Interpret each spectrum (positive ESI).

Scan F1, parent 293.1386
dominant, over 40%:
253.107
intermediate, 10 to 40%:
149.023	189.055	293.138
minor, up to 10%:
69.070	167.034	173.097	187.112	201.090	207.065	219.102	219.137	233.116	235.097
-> Ion formula probably C16H21O5+. Confidence 0.78. Observed at 793 s.

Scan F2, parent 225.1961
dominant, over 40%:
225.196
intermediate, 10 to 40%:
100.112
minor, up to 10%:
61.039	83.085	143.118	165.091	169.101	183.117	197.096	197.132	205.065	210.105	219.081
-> Best structure, with high confidence: Dicyclohexylurea, O=C(NC1CCCCC1)NC1CCCCC1 (C13H24N2O, [M+H]+). Confidence 0.97. Observed at 818 s.
Candidates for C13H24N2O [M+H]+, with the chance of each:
- 0.97 Dicyclohexylurea, O=C(NC1CCCCC1)NC1CCCCC1
- 0.03 not listed

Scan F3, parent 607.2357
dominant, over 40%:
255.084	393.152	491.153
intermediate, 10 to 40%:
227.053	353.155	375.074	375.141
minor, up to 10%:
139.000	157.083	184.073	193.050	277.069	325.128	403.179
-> Likely formula C28H40O13 ([M+Na]+, ion C28H40NaO13+). Confidence 0.98. Observed at 825 s.

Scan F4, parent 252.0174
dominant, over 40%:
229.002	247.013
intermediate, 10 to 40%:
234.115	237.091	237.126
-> No confident match or formula. Observed at 776 s.

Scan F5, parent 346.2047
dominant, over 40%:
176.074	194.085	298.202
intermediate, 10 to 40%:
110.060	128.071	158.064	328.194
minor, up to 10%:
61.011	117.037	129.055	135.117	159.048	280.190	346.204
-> Ion formula probably C17H32NO4S+. Confidence 0.87. Observed at 782 s.

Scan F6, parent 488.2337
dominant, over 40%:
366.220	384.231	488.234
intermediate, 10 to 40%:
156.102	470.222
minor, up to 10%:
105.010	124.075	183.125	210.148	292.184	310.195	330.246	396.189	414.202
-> No confident match or formula. Observed at 805 s.

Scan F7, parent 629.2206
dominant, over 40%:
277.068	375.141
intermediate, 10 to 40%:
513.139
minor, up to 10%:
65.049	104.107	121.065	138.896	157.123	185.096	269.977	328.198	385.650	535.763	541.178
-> Likely formula C30H38O13 ([M+Na]+, ion C30H38NaO13+). Confidence 0.93. Observed at 839 s.

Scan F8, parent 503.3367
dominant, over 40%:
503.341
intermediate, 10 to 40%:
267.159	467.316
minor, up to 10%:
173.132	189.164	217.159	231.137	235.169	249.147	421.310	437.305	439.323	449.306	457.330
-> Unassigned. Observed at 797 s.

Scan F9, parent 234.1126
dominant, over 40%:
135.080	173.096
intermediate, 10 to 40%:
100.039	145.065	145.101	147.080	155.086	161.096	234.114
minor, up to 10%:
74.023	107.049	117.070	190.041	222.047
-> Level 3: related to the [M+H]+ ion of Metaxalone, Cc1cc(C)cc(OCC2CNC(=O)O2)c1, with +C (+12.0000 Da). (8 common, 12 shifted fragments) Ion C13H16NO3+, neutral C13H15NO3. The scaffold is a hypothesis. Observed at 787 s.

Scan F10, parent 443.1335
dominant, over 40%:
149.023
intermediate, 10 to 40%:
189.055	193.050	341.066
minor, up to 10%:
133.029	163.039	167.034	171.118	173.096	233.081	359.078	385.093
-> Ion formula probably C23H23O9+. Confidence 0.90. Observed at 839 s.

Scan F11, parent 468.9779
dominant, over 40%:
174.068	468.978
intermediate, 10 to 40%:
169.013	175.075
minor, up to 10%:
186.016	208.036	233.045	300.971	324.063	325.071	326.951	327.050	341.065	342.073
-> Unknown. Observed at 830 s.

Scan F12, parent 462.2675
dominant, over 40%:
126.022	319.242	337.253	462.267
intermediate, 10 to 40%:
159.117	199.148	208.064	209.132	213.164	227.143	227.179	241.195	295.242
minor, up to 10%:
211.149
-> Level 3: related to the [M+H-2H2O]+ ion of Taurodeoxycholic acid, CC(CCC(=O)NCCS(=O)(=O)O)C1CCC2C3CCC4CC(O)CCC4(C)C3CC(O)C12C, with -H2 (-2.0157 Da). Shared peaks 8, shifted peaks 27. Ion formula C26H40NO4S+. Treat the relationship as a lead only. Observed at 833 s.

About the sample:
Source given for the study: environmental samples
MS platform: Q Exactive
Preparation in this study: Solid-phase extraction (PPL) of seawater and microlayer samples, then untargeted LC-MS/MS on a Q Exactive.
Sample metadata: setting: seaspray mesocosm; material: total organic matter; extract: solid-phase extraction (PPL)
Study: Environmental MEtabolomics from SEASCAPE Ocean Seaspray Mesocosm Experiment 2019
